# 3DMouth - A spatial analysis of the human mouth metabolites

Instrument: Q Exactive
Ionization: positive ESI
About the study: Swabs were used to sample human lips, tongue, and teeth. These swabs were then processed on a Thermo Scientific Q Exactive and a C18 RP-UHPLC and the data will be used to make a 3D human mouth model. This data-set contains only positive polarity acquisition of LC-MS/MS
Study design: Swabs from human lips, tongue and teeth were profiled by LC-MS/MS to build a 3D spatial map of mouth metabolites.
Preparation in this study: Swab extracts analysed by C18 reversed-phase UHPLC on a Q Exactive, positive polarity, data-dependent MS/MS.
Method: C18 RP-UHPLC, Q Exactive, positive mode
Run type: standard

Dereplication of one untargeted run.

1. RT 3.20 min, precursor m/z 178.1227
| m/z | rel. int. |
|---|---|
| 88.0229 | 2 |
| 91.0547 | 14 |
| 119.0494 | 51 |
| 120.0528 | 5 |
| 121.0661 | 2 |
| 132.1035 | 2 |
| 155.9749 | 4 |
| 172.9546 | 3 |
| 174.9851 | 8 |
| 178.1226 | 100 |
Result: Ion formula C11H16NO+; adduct and structure open. Confidence 1.00.
Annotated peaks: 91.0547 C7H7+; 119.0494 C8H7O+; 121.0661 C8H9O+; 178.1226 C11H16NO+ (precursor)

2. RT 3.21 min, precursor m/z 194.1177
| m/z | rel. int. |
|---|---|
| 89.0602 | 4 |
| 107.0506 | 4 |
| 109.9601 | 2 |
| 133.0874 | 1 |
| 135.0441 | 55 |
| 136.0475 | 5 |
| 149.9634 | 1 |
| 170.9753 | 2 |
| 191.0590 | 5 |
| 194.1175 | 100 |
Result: Ion formula C11H16NO2+; adduct and structure open. Confidence 0.99.
Annotated peaks: 107.0506 C7H7O+; 135.0441 C8H7O2+; 194.1175 C11H16NO2+ (precursor)

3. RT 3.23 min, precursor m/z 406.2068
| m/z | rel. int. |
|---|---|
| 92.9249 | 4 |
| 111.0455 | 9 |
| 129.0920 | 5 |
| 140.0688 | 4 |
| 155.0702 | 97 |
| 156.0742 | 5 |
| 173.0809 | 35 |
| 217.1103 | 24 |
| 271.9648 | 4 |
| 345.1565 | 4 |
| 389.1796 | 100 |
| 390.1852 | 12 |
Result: Ion formula C18H32NO9+; adduct and structure open. Confidence 0.97.
Annotated peaks: 111.0455 C6H7O2+; 129.0920 C7H13O2+; 155.0702 C8H11O3+; 173.0809 C8H13O4+; 345.1565 C16H25O8+; 389.1796 C18H29O9+
